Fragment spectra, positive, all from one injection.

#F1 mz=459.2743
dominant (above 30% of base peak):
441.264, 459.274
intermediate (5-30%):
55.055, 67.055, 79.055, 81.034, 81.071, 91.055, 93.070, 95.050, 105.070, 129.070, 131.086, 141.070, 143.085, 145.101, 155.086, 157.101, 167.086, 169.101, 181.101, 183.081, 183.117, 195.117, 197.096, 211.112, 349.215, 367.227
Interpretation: Composition C27H39O6+; not identified further. Collision energy 27.5.
Assigned peaks: 55.055: C4H7+; 67.055: C5H7+; 79.055: C6H7+; 81.034: C5H5O+; 81.071: C6H9+; 91.055: C7H7+; 93.070: C7H9+; 95.050: C6H7O+; 105.070: C8H9+; 129.070: C10H9+; 131.086: C10H11+; 141.070: C11H9+; 143.085: C11H11+; 145.101: C11H13+; 155.086: C12H11+; 157.101: C12H13+; 167.086: C13H11+; 169.101: C13H13+; 181.101: C14H13+; 183.081: C13H11O+; 183.117: C14H15+; 195.117: C15H15+; 197.096: C14H13O+; 211.112: C15H15O+; 367.227: C24H31O3+; 441.264: C27H37O5+; 459.274: precursor

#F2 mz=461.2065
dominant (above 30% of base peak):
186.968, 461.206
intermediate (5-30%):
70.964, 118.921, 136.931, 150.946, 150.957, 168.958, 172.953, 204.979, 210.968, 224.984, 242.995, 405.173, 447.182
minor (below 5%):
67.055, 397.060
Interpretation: Unassigned. Collision energy 27.5.

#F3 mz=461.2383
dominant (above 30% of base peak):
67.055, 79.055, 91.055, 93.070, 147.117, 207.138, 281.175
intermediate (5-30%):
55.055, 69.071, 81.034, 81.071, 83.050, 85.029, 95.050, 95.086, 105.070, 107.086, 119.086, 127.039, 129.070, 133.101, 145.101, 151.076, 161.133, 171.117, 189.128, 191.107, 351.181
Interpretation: Likely formula C22H36O10 ([M+H]+, ion C22H37O10+). Collision energy 27.5.
Assigned peaks: 55.055: C4H7+; 67.055: C5H7+; 69.071: C5H9+; 79.055: C6H7+; 81.034: C5H5O+; 81.071: C6H9+; 83.050: C5H7O+; 85.029: C4H5O2+; 91.055: C7H7+; 93.070: C7H9+; 95.050: C6H7O+; 95.086: C7H11+; 105.070: C8H9+; 107.086: C8H11+; 119.086: C9H11+; 127.039: C6H7O3+; 129.070: C10H9+; 133.101: C10H13+; 145.101: C11H13+; 147.117: C11H15+; 151.076: C9H11O2+; 161.133: C12H17+; 171.117: C13H15+; 189.128: C13H17O+; 191.107: C12H15O2+; 207.138: C13H19O2+; 281.175: C16H25O4+; 351.181: C19H27O6+

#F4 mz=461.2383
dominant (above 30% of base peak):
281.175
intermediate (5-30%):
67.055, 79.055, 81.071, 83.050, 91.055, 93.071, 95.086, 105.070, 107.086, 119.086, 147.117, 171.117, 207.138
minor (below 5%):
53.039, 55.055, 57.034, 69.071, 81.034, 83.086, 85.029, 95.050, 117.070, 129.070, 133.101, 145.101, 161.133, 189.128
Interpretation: Likely formula C22H36O10 ([M+H]+, ion C22H37O10+). Collision energy 27.5.
Assigned peaks: 55.055: C4H7+; 57.034: C3H5O+; 67.055: C5H7+; 79.055: C6H7+; 81.071: C6H9+; 83.050: C5H7O+; 91.055: C7H7+; 93.071: C7H9+; 95.086: C7H11+; 105.070: C8H9+; 107.086: C8H11+; 117.070: C9H9+; 119.086: C9H11+; 147.117: C11H15+; 171.117: C13H15+; 207.138: C13H19O2+; 281.175: C16H25O4+

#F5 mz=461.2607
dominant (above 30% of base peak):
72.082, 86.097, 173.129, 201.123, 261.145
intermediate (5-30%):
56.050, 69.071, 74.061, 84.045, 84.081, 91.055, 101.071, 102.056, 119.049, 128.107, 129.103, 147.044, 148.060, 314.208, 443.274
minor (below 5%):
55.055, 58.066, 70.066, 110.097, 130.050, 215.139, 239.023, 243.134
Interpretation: Likely formula C20H36N4O8 ([M+H]+, ion C20H37N4O8+). Collision energy 27.5.
Assigned peaks: 56.050: C3H6N+; 69.071: C5H9+; 70.066: C4H8N+; 72.082: C4H10N+; 74.061: C3H8NO+; 84.045: C4H6NO+; 84.081: C5H10N+; 86.097: C5H12N+; 91.055: C7H7+; 101.071: C4H9N2O+; 102.056: C4H8NO2+; 119.049: C8H7O+; 128.107: C7H14NO+; 129.103: C6H13N2O+; 130.050: C5H8NO3+; 147.044: C9H7O2+; 148.060: C5H10NO4+; 173.129: C8H17N2O2+; 201.123: C9H17N2O3+; 243.134: C11H19N2O4+; 261.145: C11H21N2O5+; 314.208: C15H28N3O4+

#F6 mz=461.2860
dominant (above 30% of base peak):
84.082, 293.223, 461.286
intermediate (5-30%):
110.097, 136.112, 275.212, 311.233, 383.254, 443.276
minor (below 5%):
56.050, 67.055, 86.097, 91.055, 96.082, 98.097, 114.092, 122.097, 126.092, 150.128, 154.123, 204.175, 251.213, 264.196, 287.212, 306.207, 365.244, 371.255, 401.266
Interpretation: Likely formula C22H40N2O8 ([M+H]+, ion C22H41N2O8+). Collision energy 27.5.
Assigned peaks: 56.050: C3H6N+; 84.082: C5H10N+; 86.097: C5H12N+; 98.097: C6H12N+; 110.097: C7H12N+; 136.112: C9H14N+; 293.223: C17H29N2O2+; 311.233: C17H31N2O3+; 383.254: C20H35N2O5+; 401.266: C20H37N2O6+; 443.276: C22H39N2O7+; 461.286: precursor

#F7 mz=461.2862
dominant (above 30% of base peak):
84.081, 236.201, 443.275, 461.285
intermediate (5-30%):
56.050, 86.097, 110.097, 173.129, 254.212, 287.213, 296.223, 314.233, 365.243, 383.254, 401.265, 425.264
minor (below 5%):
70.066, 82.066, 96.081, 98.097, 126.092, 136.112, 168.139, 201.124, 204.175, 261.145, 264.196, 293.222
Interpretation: Likely formula C22H40N2O8 ([M+H]+, ion C22H41N2O8+). Collision energy 27.5.
Assigned peaks: 56.050: C3H6N+; 84.081: C5H10N+; 86.097: C5H12N+; 96.081: C6H10N+; 98.097: C6H12N+; 110.097: C7H12N+; 136.112: C9H14N+; 173.129: C8H17N2O2+; 201.124: C9H17N2O3+; 236.201: C15H26NO+; 254.212: C15H28NO2+; 261.145: C11H21N2O5+; 264.196: C16H26NO2+; 296.223: C17H30NO3+; 314.233: C17H32NO4+; 383.254: C20H35N2O5+; 401.265: C20H37N2O6+; 443.275: C22H39N2O7+; 461.285: precursor

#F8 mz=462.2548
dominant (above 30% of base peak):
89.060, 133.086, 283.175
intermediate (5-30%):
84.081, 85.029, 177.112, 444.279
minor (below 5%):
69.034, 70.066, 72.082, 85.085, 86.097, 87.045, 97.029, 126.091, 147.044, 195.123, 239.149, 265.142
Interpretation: Likely formula C18H36O12 ([M+NH4]+, ion C18H40NO12+). Likely class: Organooxygen compounds. Collision energy 27.5.
Possible structures for C18H36O12 [M+NH4]+ (probability): OCCOCCOCCOCCOCCOCCOC1OC(CO)C(O)C(O)C1O (in silico) (20%); not listed (80%)
Assigned peaks: 85.029: C4H5O2+; 89.060: C4H9O2+; 133.086: C6H13O3+; 147.044: C9H7O2+; 177.112: C8H17O4+; 283.175: C12H27O7+

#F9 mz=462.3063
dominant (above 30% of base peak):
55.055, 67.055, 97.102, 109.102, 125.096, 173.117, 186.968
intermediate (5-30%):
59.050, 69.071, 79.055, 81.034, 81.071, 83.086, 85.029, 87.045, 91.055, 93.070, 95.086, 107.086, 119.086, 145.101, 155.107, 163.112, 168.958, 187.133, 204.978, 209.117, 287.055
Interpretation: Likely formula C23H40O8 ([M+NH4]+, ion C23H44NO8+). Collision energy 27.5.
Assigned peaks: 55.055: C4H7+; 59.050: C3H7O+; 67.055: C5H7+; 69.071: C5H9+; 79.055: C6H7+; 81.034: C5H5O+; 81.071: C6H9+; 83.086: C6H11+; 85.029: C4H5O2+; 87.045: C4H7O2+; 91.055: C7H7+; 93.070: C7H9+; 95.086: C7H11+; 97.102: C7H13+; 107.086: C8H11+; 109.102: C8H13+; 119.086: C9H11+; 125.096: C8H13O+; 145.101: C11H13+; 155.107: C9H15O2+; 163.112: C11H15O+; 173.117: C9H17O3+; 187.133: C10H19O3+; 209.117: C12H17O3+

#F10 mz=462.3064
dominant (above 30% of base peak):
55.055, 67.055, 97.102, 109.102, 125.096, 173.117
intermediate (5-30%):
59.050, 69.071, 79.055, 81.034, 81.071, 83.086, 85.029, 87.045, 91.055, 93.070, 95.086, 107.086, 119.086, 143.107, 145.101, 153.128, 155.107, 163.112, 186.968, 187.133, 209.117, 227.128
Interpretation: Likely formula C23H40O8 ([M+NH4]+, ion C23H44NO8+). Collision energy 27.5.
Assigned peaks: 55.055: C4H7+; 59.050: C3H7O+; 67.055: C5H7+; 69.071: C5H9+; 79.055: C6H7+; 81.034: C5H5O+; 81.071: C6H9+; 83.086: C6H11+; 85.029: C4H5O2+; 87.045: C4H7O2+; 91.055: C7H7+; 93.070: C7H9+; 95.086: C7H11+; 97.102: C7H13+; 107.086: C8H11+; 109.102: C8H13+; 119.086: C9H11+; 125.096: C8H13O+; 143.107: C8H15O2+; 145.101: C11H13+; 153.128: C10H17O+; 155.107: C9H15O2+; 163.112: C11H15O+; 173.117: C9H17O3+; 187.133: C10H19O3+; 209.117: C12H17O3+; 227.128: C12H19O4+

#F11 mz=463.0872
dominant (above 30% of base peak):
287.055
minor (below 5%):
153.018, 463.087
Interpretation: [M+H]+ of C21H18O12: Luteolin 7-glucuronide, O=C(O)C1OC(Oc2cc(O)c3c(=O)cc(-c4ccc(O)c(O)c4)oc3c2)C(O)C(O)C1O, or an isomer much like it. Likely class: Flavonoids. Collision energy 27.5.
Possible structures for C21H18O12 [M+H]+ (probability): Luteolin 7-glucuronide, O=C(O)C1OC(Oc2cc(O)c3c(=O)cc(-c4ccc(O)c(O)c4)oc3c2)C(O)C(O)C1O (31%); Luteolin 3'-o-glucuronide, O=C(O)C1OC(Oc2cc(-c3cc(=O)c4c(O)cc(O)cc4o3)ccc2O)C(O)C(O)C1O (5%); not listed (64%)
Assigned peaks: 153.018: C7H5O4+; 287.055: C15H11O6+; 463.087: precursor

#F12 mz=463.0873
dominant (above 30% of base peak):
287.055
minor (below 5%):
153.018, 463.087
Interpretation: [M+H]+ of C21H18O12: Luteolin 7-glucuronide, O=C(O)C1OC(Oc2cc(O)c3c(=O)cc(-c4ccc(O)c(O)c4)oc3c2)C(O)C(O)C1O, or an isomer much like it. Likely class: Flavonoids. Collision energy 27.5.
Possible structures for C21H18O12 [M+H]+ (probability): Luteolin 7-glucuronide, O=C(O)C1OC(Oc2cc(O)c3c(=O)cc(-c4ccc(O)c(O)c4)oc3c2)C(O)C(O)C1O (31%); Luteolin 3'-o-glucuronide, O=C(O)C1OC(Oc2cc(-c3cc(=O)c4c(O)cc(O)cc4o3)ccc2O)C(O)C(O)C1O (5%); not listed (64%)
Assigned peaks: 153.018: C7H5O4+; 287.055: C15H11O6+; 463.087: precursor

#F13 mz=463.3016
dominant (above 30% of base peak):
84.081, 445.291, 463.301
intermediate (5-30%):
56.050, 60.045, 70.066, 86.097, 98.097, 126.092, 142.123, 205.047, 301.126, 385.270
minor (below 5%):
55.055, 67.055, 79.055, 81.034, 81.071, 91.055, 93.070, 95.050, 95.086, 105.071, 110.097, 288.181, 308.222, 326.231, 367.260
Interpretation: Best formula C22H42N2O8 as [M+H]+; not identified further. Collision energy 27.5.
Assigned peaks: 56.050: C3H6N+; 60.045: C2H6NO+; 67.055: C5H7+; 70.066: C4H8N+; 81.071: C6H9+; 84.081: C5H10N+; 86.097: C5H12N+; 98.097: C6H12N+; 110.097: C7H12N+; 126.092: C7H12NO+; 142.123: C8H16NO+; 205.047: C6H9N2O6+; 288.181: C14H26NO5+; 385.270: C20H37N2O5+; 445.291: C22H41N2O7+; 463.301: precursor

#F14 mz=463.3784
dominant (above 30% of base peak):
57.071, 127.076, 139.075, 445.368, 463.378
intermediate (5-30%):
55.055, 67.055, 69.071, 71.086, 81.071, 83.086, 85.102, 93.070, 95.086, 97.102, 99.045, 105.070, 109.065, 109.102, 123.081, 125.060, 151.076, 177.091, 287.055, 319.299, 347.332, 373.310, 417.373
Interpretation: Composition C29H51O4+; not identified further. Collision energy 27.5.
Assigned peaks: 55.055: C4H7+; 57.071: C4H9+; 67.055: C5H7+; 69.071: C5H9+; 71.086: C5H11+; 81.071: C6H9+; 83.086: C6H11+; 85.102: C6H13+; 93.070: C7H9+; 95.086: C7H11+; 97.102: C7H13+; 99.045: C5H7O2+; 105.070: C8H9+; 109.065: C7H9O+; 109.102: C8H13+; 123.081: C8H11O+; 125.060: C7H9O2+; 127.076: C7H11O2+; 139.075: C8H11O2+; 151.076: C9H11O2+; 177.091: C11H13O2+; 347.332: C24H43O+; 373.310: C25H41O2+; 417.373: C28H49O2+; 445.368: C29H49O3+; 463.378: precursor

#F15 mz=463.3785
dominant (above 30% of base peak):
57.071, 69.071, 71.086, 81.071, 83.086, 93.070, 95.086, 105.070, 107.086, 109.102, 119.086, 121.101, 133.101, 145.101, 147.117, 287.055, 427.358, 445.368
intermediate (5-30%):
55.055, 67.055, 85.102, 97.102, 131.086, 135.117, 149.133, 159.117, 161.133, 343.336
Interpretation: Likely formula C29H50O4 ([M+H]+, ion C29H51O4+). Collision energy 27.5.
Possible structures for C29H50O4 [M+H]+ (probability): CCC(CCC(C)C1CCC2C3COC(=O)C4CC(O)C(O)CC4(C)C3CCC12C)C(C)C (29%); not listed (71%)
Assigned peaks: 55.055: C4H7+; 57.071: C4H9+; 67.055: C5H7+; 69.071: C5H9+; 71.086: C5H11+; 81.071: C6H9+; 83.086: C6H11+; 85.102: C6H13+; 93.070: C7H9+; 95.086: C7H11+; 97.102: C7H13+; 105.070: C8H9+; 107.086: C8H11+; 109.102: C8H13+; 119.086: C9H11+; 121.101: C9H13+; 131.086: C10H11+; 133.101: C10H13+; 135.117: C10H15+; 145.101: C11H13+; 147.117: C11H15+; 149.133: C11H17+; 159.117: C12H15+; 161.133: C12H17+; 427.358: C29H47O2+; 445.368: C29H49O3+

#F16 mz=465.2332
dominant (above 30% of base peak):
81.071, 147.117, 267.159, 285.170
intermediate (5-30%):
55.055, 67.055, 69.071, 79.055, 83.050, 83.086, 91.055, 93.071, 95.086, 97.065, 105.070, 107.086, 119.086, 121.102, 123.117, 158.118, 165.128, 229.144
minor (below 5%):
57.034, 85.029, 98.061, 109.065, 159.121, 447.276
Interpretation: Likely formula C21H36O11 ([M+H]+, ion C21H37O11+). Collision energy 27.5.
Assigned peaks: 55.055: C4H7+; 57.034: C3H5O+; 67.055: C5H7+; 69.071: C5H9+; 79.055: C6H7+; 81.071: C6H9+; 83.050: C5H7O+; 83.086: C6H11+; 85.029: C4H5O2+; 91.055: C7H7+; 93.071: C7H9+; 95.086: C7H11+; 97.065: C6H9O+; 105.070: C8H9+; 107.086: C8H11+; 109.065: C7H9O+; 119.086: C9H11+; 121.102: C9H13+; 123.117: C9H15+; 147.117: C11H15+; 165.128: C11H17O+; 229.144: C12H21O4+; 267.159: C15H23O4+; 285.170: C15H25O5+

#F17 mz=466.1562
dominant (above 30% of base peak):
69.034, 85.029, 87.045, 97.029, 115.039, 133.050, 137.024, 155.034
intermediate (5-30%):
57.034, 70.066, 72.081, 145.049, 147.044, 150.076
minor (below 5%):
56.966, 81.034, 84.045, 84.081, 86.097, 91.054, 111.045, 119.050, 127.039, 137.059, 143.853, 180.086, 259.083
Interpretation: Composition C18H28NO13+; not identified further. Collision energy 27.5.
Assigned peaks: 57.034: C3H5O+; 69.034: C4H5O+; 81.034: C5H5O+; 85.029: C4H5O2+; 87.045: C4H7O2+; 97.029: C5H5O2+; 115.039: C5H7O3+; 119.050: C8H7O+; 127.039: C6H7O3+; 133.050: C5H9O4+; 137.024: C7H5O3+; 145.049: C6H9O4+; 147.044: C9H7O2+; 150.076: C5H12NO4+; 155.034: C7H7O4+; 180.086: C6H14NO5+

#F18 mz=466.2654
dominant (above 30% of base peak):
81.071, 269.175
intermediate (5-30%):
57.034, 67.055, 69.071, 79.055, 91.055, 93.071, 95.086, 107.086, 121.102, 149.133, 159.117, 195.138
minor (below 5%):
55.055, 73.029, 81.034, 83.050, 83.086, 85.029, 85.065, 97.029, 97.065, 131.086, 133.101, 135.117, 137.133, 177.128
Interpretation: Likely formula C21H36O10 ([M+NH4]+, ion C21H40NO10+). Collision energy 27.5.
Assigned peaks: 57.034: C3H5O+; 67.055: C5H7+; 69.071: C5H9+; 73.029: C3H5O2+; 79.055: C6H7+; 81.071: C6H9+; 83.086: C6H11+; 85.029: C4H5O2+; 91.055: C7H7+; 93.071: C7H9+; 95.086: C7H11+; 97.065: C6H9O+; 107.086: C8H11+; 121.102: C9H13+; 137.133: C10H17+; 149.133: C11H17+; 159.117: C12H15+; 177.128: C12H17O+; 195.138: C12H19O2+; 269.175: C15H25O4+

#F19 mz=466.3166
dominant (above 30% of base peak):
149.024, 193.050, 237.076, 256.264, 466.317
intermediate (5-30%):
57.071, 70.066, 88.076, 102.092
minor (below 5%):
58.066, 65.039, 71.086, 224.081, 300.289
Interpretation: Level 4: C26H43NO6 | [M+H]+. Collision energy 27.5.
Assigned peaks: 57.071: C4H9+; 70.066: C4H8N+; 71.086: C5H11+; 88.076: C4H10NO+; 102.092: C5H12NO+; 149.024: C8H5O3+; 193.050: C10H9O4+; 237.076: C12H13O5+; 256.264: C16H34NO+; 466.317: precursor

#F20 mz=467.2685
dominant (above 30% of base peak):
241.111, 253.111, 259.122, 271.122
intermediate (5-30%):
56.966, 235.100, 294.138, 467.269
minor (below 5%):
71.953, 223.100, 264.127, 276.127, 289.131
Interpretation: Unassigned. Collision energy 27.5.

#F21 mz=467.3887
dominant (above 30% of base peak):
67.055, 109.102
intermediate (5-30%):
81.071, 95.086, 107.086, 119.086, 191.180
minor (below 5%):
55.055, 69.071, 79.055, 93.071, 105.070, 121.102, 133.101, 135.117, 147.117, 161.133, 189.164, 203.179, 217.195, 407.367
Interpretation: Composition C32H51O2+; not identified further. Likely class: Prenol lipids. Collision energy 27.5.
Assigned peaks: 67.055: C5H7+; 81.071: C6H9+; 93.071: C7H9+; 95.086: C7H11+; 105.070: C8H9+; 107.086: C8H11+; 109.102: C8H13+; 119.086: C9H11+; 121.102: C9H13+; 135.117: C10H15+; 191.180: C14H23+

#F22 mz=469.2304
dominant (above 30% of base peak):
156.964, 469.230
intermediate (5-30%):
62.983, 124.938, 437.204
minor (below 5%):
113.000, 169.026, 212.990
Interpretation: No confident match or formula. Collision energy 27.5.

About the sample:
Source given for the study: Broussonetia papyrifera
Acquired on: Q Exactive
Title: Reference metabolome of Broussonetia papyrifera, several tissues, redundant spectra removed
